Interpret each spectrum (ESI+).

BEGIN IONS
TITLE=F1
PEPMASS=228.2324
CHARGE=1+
70.065 12 C4H8N+
71.086 2 C5H11+
81.070 2 C6H9+
83.086 12 C6H11+
84.081 18 C5H10N+
95.086 3 C7H11+
97.101 6 C7H13+
98.096 3 C6H12N+
109.102 1
111.116 1
124.084 1
204.964 1
210.222 3 C14H28N+ (loss of H2O)
228.233 100 C14H30NO+ (precursor)
END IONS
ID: C14H30NO+; most likely C14H29NO as [M+H]+. No structure assigned. (p = 0.97). tR 14.1 min.
Ranked candidates for C14H29NO [M+H]+: 15% N-tetradecylidenehydroxylamine, CCCCCCCCCCCCCC=NO; 85% none of these

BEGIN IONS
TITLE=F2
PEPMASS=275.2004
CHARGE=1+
79.055 14 C6H7+
81.070 19 C6H9+
91.054 21 C7H7+
93.070 14 C7H9+
95.086 12 C7H11+
105.070 33 C8H9+
107.086 16 C8H11+
119.086 23 C9H11+
121.101 10 C9H13+
131.086 11 C10H11+
133.101 28 C10H13+
145.101 20 C11H13+
147.117 16 C11H15+
149.097 11 C10H13O+
159.117 12 C12H15+
239.179 10 C18H23+ (loss of 2 H2O)
257.190 14 C18H25O+ (loss of H2O)
275.200 100 C18H27O2+ (precursor)
END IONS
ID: Ion formula C18H27O2+; adduct and structure open. (p = 1.00). tR 14.1 min.

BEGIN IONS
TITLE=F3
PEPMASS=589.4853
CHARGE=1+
71.086 21 C5H11+
79.055 20 C6H7+
81.070 38 C6H9+
91.054 26 C7H7+
93.070 29 C7H9+
95.086 42 C7H11+
105.070 38 C8H9+
107.086 20 C8H11+
119.086 31 C9H11+
133.101 33 C10H13+
135.117 22 C10H15+
137.060 33 C8H9O2+
147.117 44 C11H15+
161.133 31 C12H17+
241.195 42 C18H25+
259.206 76 C18H27O+
313.274 100 C19H37O3+
333.243 42 C21H33O3+
END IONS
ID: C37H65O5+; most likely C37H64O5 as [M+H]+. No structure assigned. (p = 0.91). tR 14.2 min.

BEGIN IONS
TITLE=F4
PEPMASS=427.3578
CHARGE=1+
71.086 9 C5H11+
81.070 31 C6H9+
83.086 17 C6H11+
93.070 11 C7H9+
95.086 39 C7H11+
97.101 9 C7H13+
107.086 20 C8H11+
109.101 40 C8H13+
119.086 9 C9H11+
121.101 16 C9H13+
123.117 13 C9H15+
133.101 10 C10H13+
135.117 19 C10H15+
137.060 17 C8H9O2+
149.133 8 C11H17+
161.133 8 C12H17+
163.148 12 C12H19+
427.357 100 C29H47O2+ (precursor)
END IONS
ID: Ion formula C29H47O2+; adduct and structure open. (p = 0.97). tR 14.2 min.

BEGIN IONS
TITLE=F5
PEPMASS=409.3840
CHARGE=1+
81.070 51 C6H9+
95.086 100 C7H11+
107.086 27 C8H11+
109.101 92 C8H13+
119.086 21 C9H11+
121.101 39 C9H13+
123.117 40 C9H15+
133.101 22 C10H13+
135.117 31 C10H15+
137.133 36 C10H17+
147.117 25 C11H15+
149.133 40 C11H17+
161.133 23 C12H17+
163.148 39 C12H19+
203.180 29 C15H23+
205.195 30 C15H25+
257.227 22 C19H29+
409.384 87 C30H49+ (precursor)
END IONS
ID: Ion formula C30H49+; adduct and structure open. (p = 1.00). tR 14.2 min.

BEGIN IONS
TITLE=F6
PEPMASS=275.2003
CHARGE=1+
79.055 15 C6H7+
81.070 18 C6H9+
91.054 31 C7H7+
93.070 17 C7H9+
95.086 19 C7H11+
105.070 40 C8H9+
107.086 17 C8H11+
109.101 8 C8H13+
119.086 25 C9H11+
121.102 8 C9H13+
131.085 9 C10H11+
133.101 35 C10H13+
145.101 14 C11H13+
147.117 17 C11H15+
149.096 15 C10H13O+
159.117 15 C12H15+
163.112 8 C11H15O+
275.201 100 C18H27O2+ (precursor)
END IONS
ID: Ion formula C18H27O2+; adduct and structure open. (p = 1.00). tR 14.3 min.

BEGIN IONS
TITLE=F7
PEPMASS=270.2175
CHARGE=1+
98.060 9 C5H8NO+
126.091 7 C7H12NO+
140.107 10 C8H14NO+
167.118 6 C9H15N2O+
168.102 28 C9H14NO2+
207.149 15 C12H19N2O+ (loss of C2H9NO)
225.160 100 C12H21N2O2+ (loss of C2H7N)
270.217 62 C14H28N3O2+ (precursor)
END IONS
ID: C14H28N3O2+; most likely C14H27N3O2 as [M+H]+. No structure assigned. (p = 0.90). tR 14.3 min.

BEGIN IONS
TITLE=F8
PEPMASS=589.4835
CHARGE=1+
71.086 26 C5H11+
79.054 26 C6H7+
81.070 46 C6H9+
91.054 35 C7H7+
93.070 43 C7H9+
95.086 50 C7H11+
105.070 50 C8H9+
107.086 30 C8H11+
109.101 26 C8H13+
119.086 53 C9H11+
133.101 53 C10H13+
135.117 25 C10H15+
147.117 57 C11H15+
161.133 40 C12H17+
241.195 42 C18H25+
259.206 100 C18H27O+
313.273 100 C19H37O3+
333.243 47 C21H33O3+
END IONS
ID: C37H65O5+; most likely C37H64O5 as [M+H]+. No structure assigned. Likely class: Glycerolipids. (p = 0.92). tR 14.3 min.

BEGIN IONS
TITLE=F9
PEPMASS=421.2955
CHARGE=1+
79.055 6 C6H7+
81.070 17 C6H9+
95.086 18 C7H11+
97.065 9 C6H9O+
107.086 18 C8H11+
109.065 9 C7H9O+
109.101 19 C8H13+
119.086 7 C9H11+
121.101 6 C9H13+
123.081 9 C8H11O+
123.117 6 C9H15+
133.102 7 C10H13+
135.081 66 C9H11O+
145.102 5 C11H13+
177.128 25 C12H17O+
269.151 5
329.249 25 C22H33O2+ (loss of C3H8O3)
421.297 100 C25H41O5+ (precursor)
END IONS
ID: Ion formula C25H41O5+; adduct and structure open. (p = 0.92). tR 14.3 min.

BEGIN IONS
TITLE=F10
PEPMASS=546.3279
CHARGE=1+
79.054 21 C6H7+
81.070 72 C6H9+
93.070 34 C7H9+
95.086 48 C7H11+
107.086 31 C8H11+
109.102 33 C8H13+
119.086 16 C9H11+
121.101 37 C9H13+
135.117 32 C10H15+
147.117 18 C11H15+
149.133 28 C11H17+
159.117 11 C12H15+
163.149 17 C12H19+
173.133 11 C13H17+
243.211 38 C18H27+
261.221 100 C18H29O+
335.258 27 C21H35O3+
353.269 37 C21H37O4+
END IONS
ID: C27H48NO10+; most likely C27H44O10 as [M+NH4]+. No structure assigned. Likely class: Fatty Acyls. (p = 0.94). tR 14.4 min.

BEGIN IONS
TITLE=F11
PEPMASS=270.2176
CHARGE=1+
91.925 3
98.060 9 C5H8NO+
126.091 10 C7H12NO+
140.107 9 C8H14NO+
160.840 2
162.204 3
167.118 5 C9H15N2O+
168.102 31 C9H14NO2+
207.149 15 C12H19N2O+ (loss of C2H9NO)
225.160 100 C12H21N2O2+ (loss of C2H7N)
229.047 3
270.218 73 C14H28N3O2+ (precursor)
END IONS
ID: C14H28N3O2+; most likely C14H27N3O2 as [M+H]+. No structure assigned. (p = 0.90). tR 14.5 min.

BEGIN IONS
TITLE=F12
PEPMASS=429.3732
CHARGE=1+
71.086 8 C5H11+
81.070 6 C6H9+
85.101 5 C6H13+
95.086 6 C7H11+
109.101 5 C8H13+
135.080 4 C9H11O+
137.096 6 C9H13O+
149.096 14 C10H13O+
163.112 21 C11H15O+
165.091 100 C10H13O2+
175.112 6 C12H15O+
177.091 14 C11H13O2+
187.112 3
191.107 13 C12H15O2+
201.128 4
205.123 11 C13H17O2+
219.138 6 C14H19O2+
429.373 36 C29H49O2+ (precursor)
END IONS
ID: Ion formula C29H49O2+; adduct and structure open. Likely class: Prenol lipids. (p = 0.99). tR 14.6 min.

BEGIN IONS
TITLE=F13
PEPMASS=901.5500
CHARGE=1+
87.873 5
283.073 5 C15H11N2O4+
385.106 5
499.212 9
503.206 7
517.222 23
527.218 5 C31H31N2O6+
535.234 11 C32H31N4O4+
545.220 44 C33H29N4O4+
563.239 6
573.211 6 C34H29N4O5+
605.238 54 C35H33N4O6+
606.252 5 C37H36NO7+
606.444 6 C41H56N3O+
623.251 100 C35H35N4O7+
739.577 6
813.425 6
813.710 5
END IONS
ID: C55H73N4O7+; most likely C55H72N4O7 as [M+H]+. No structure assigned. (p = 0.92). tR 14.8 min.
Ranked candidates for C55H72N4O7 [M+H]+: 45% C=CC1=C(C)C2=NC1=CC1=NC(=C(CC)C1=CO)C=c1[nH]c3c(c1C)C(=O)C(O)(C(=O)OC)C=3C1=NC(=C2)C(C)C1CCC(=O)OCC=C(C)CCCC(C)CCCC(C)CCCC(C)C; 4% C=CC1=C(C)C2=NC1=CC1=NC(=CC3=NC4=C(C5=NC(=C2)C(C)C5CCC(=O)OCC=C(C)CCCC(C)CCCC(C)CCCC(C)C)C2(C(=O)OC)OOC2(O)C4=C3C)C(CC)=C1C; 51% none of these

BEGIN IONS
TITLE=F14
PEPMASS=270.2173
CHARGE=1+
86.061 2
86.097 2
98.060 8 C5H8NO+
126.092 7 C7H12NO+
140.107 7 C8H14NO+
168.102 28 C9H14NO2+
207.149 11 C12H19N2O+ (loss of C2H9NO)
225.160 100 C12H21N2O2+ (loss of C2H7N)
270.218 59 C14H28N3O2+ (precursor)
END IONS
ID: C14H28N3O2+; most likely C14H27N3O2 as [M+H]+. No structure assigned. (p = 0.90). tR 14.8 min.

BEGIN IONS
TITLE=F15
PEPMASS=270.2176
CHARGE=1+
98.061 4 C5H8NO+
126.092 9 C7H12NO+
140.108 9 C8H14NO+
167.118 4 C9H15N2O+
168.103 26 C9H14NO2+
179.118 3
207.149 14 C12H19N2O+ (loss of C2H9NO)
225.160 100 C12H21N2O2+ (loss of C2H7N)
270.218 80 C14H28N3O2+ (precursor)
END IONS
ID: C14H28N3O2+; most likely C14H27N3O2 as [M+H]+. No structure assigned. (p = 0.90). tR 15.0 min.

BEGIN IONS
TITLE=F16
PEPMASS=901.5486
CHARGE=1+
83.086 5 C6H11+
435.214 6 C22H31N2O7+
447.349 5
473.202 6
495.434 5 C33H55N2O+
499.216 7 C32H27N4O2+
517.223 38
529.225 7
535.235 7 C32H31N4O4+
545.216 56
563.228 6 C33H31N4O5+
573.220 8
605.240 47 C35H33N4O6+
622.239 6
623.251 100 C35H35N4O7+
641.208 6
690.121 6
763.534 6
END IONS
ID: C55H73N4O7+; most likely C55H72N4O7 as [M+H]+. No structure assigned. Likely class: Tetrapyrroles and derivatives. (p = 0.93). tR 15.0 min.
Ranked candidates for C55H72N4O7 [M+H]+: 45% C=CC1=C(C)C2=NC1=CC1=NC(=C(CC)C1=CO)C=c1[nH]c3c(c1C)C(=O)C(O)(C(=O)OC)C=3C1=NC(=C2)C(C)C1CCC(=O)OCC=C(C)CCCC(C)CCCC(C)CCCC(C)C; 4% C=CC1=C(C)C2=NC1=CC1=NC(=CC3=NC4=C(C5=NC(=C2)C(C)C5CCC(=O)OCC=C(C)CCCC(C)CCCC(C)CCCC(C)C)C2(C(=O)OC)OOC2(O)C4=C3C)C(CC)=C1C; 51% none of these

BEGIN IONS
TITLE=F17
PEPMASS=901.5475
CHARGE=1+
128.025 5
392.726 6
422.968 6
517.224 21
529.227 7 C33H29N4O3+
545.218 31 C33H29N4O4+
605.240 39 C35H33N4O6+
623.252 100 C35H35N4O7+
745.048 6
END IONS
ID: C55H73N4O7+; most likely C55H72N4O7 as [M+H]+. No structure assigned. Likely class: Tetrapyrroles and derivatives. (p = 0.95). tR 15.1 min.
Ranked candidates for C55H72N4O7 [M+H]+: 45% C=CC1=C(C)C2=NC1=CC1=NC(=C(CC)C1=CO)C=c1[nH]c3c(c1C)C(=O)C(O)(C(=O)OC)C=3C1=NC(=C2)C(C)C1CCC(=O)OCC=C(C)CCCC(C)CCCC(C)CCCC(C)C; 4% C=CC1=C(C)C2=NC1=CC1=NC(=CC3=NC4=C(C5=NC(=C2)C(C)C5CCC(=O)OCC=C(C)CCCC(C)CCCC(C)CCCC(C)C)C2(C(=O)OC)OOC2(O)C4=C3C)C(CC)=C1C; 51% none of these

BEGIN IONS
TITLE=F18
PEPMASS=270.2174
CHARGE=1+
98.060 4 C5H8NO+
126.092 4
140.107 10 C8H14NO+
167.118 4
168.102 23 C9H14NO2+
207.150 17 C12H19N2O+ (loss of C2H9NO)
225.160 100 C12H21N2O2+ (loss of C2H7N)
270.218 96 C14H28N3O2+ (precursor)
END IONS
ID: C14H28N3O2+; most likely C14H27N3O2 as [M+H]+. No structure assigned. (p = 0.90). tR 15.1 min.

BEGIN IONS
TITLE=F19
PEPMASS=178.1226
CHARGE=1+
85.923 2
91.054 38 C7H7+ (loss of C4H9NO)
119.049 77 C8H7O+ (loss of C3H9N)
144.026 2
178.123 100 C11H16NO+ (precursor)
END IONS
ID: Ion formula C11H16NO+; adduct and structure open. (p = 1.00). tR 15.2 min.

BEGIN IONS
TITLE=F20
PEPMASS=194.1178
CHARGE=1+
107.049 12 C7H7O+ (loss of C4H9NO)
135.044 100 C8H7O2+ (loss of C3H9N)
169.976 2
194.118 100 C11H16NO2+ (precursor)
END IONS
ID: Ion formula C11H16NO2+; adduct and structure open. (p = 0.98). tR 15.2 min.

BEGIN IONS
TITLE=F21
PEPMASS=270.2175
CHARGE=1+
98.060 5 C5H8NO+
126.092 8 C7H12NO+
140.108 3
167.118 3
168.102 33 C9H14NO2+
171.929 2
207.150 14 C12H19N2O+ (loss of C2H9NO)
225.160 100 C12H21N2O2+ (loss of C2H7N)
270.218 99 C14H28N3O2+ (precursor)
END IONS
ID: C14H28N3O2+; most likely C14H27N3O2 as [M+H]+. No structure assigned. (p = 0.90). tR 15.3 min.

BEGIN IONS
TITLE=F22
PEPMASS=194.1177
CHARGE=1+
107.049 11 C7H7O+ (loss of C4H9NO)
135.044 84 C8H7O2+ (loss of C3H9N)
194.118 100 C11H16NO2+ (precursor)
END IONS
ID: Ion formula C11H16NO2+; adduct and structure open. (p = 0.99). tR 15.4 min.

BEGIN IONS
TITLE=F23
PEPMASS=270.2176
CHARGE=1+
84.026 2
98.060 4 C5H8NO+
126.092 6 C7H12NO+
140.107 10 C8H14NO+
167.848 2
168.102 27 C9H14NO2+
207.150 14 C12H19N2O+ (loss of C2H9NO)
213.235 3
225.160 100 C12H21N2O2+ (loss of C2H7N)
270.218 73 C14H28N3O2+ (precursor)
END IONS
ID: C14H28N3O2+; most likely C14H27N3O2 as [M+H]+. No structure assigned. (p = 0.90). tR 15.4 min.

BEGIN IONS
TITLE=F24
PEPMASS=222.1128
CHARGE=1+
91.054 44 C7H7+
107.049 8 C7H7O+
118.041 15 C8H6O+•
119.049 72 C8H7O+
135.044 40 C8H7O2+ (loss of C4H9NO)
163.039 19 C9H7O3+ (loss of C3H9N)
178.123 50 C11H16NO+ (loss of CO2)
222.113 100 C12H16NO3+ (precursor)
END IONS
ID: Ion formula C12H16NO3+; adduct and structure open. (p = 1.00). tR 15.5 min.

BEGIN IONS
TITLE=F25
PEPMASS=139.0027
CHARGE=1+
72.937 4
74.976 3
90.948 2
93.070 2
97.065 2
97.991 3
111.008 100 C5H3O3+ (loss of CO)
111.044 3
113.964 5
115.964 2
116.002 4
116.972 12
129.018 23
131.974 3
139.003 8 C6H3O4+ (precursor)
END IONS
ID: Ion formula C6H3O4+; adduct and structure open. (p = 0.96). tR 15.6 min.
Ranked candidates for C6H6O6 [M+H-2H2O]+: 30% Aconitic acid, O=C(O)C=C(CC(=O)O)C(=O)O; 3% 2,4-dioxohexanedioic acid, O=C(O)CC(=O)CC(=O)C(=O)O (in silico); 67% none of these

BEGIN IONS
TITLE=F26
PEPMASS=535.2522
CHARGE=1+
148.997 2
163.039 3
197.006 5 C6H6NaO6+
343.225 7
361.236 100 C20H34NaO4+
409.256 10
517.250 2
535.257 19 C26H40NaO10+ (precursor)
END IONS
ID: C26H40NaO10+; most likely C26H40O10 as [M+Na]+. No structure assigned. (p = 0.98). tR 15.6 min.

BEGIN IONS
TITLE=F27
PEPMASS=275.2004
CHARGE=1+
79.055 12 C6H7+
81.070 17 C6H9+
91.054 21 C7H7+
93.070 12 C7H9+
95.086 11 C7H11+
105.070 40 C8H9+
107.086 11 C8H11+
117.070 8 C9H9+
119.086 26 C9H11+
121.101 6 C9H13+
131.086 12 C10H11+
133.101 30 C10H13+
145.101 12 C11H13+
147.117 22 C11H15+
159.117 12 C12H15+
161.133 7 C12H17+
257.190 10 C18H25O+ (loss of H2O)
275.201 100 C18H27O2+ (precursor)
END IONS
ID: Ion formula C18H27O2+; adduct and structure open. (p = 1.00). tR 15.6 min.

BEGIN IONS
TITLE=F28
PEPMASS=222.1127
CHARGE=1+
91.054 42 C7H7+
107.049 7 C7H7O+
118.041 14 C8H6O+•
119.049 70 C8H7O+
135.044 40 C8H7O2+ (loss of C4H9NO)
163.039 17 C9H7O3+ (loss of C3H9N)
178.123 52 C11H16NO+ (loss of CO2)
222.113 100 C12H16NO3+ (precursor)
END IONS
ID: Ion formula C12H16NO3+; adduct and structure open. (p = 1.00). tR 15.7 min.

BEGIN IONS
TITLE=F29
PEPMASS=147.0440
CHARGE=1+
91.054 57 C7H7+ (loss of C2O2)
97.008 5
105.954 3
119.049 100 C8H7O+ (loss of CO)
119.085 3
122.020 3
123.965 48
124.015 35
142.026 9
147.044 73 C9H7O2+ (precursor)
END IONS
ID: Ion formula C9H7O2+; adduct and structure open. (p = 1.00). tR 15.7 min.

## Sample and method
Source given for the study: Solanum lycopersicum
MS platform: Q Exactive
Material: soil
Extract: methanol-water (1:1)
Method: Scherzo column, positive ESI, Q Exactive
Data set: Tomato Endophyte Positive Mode
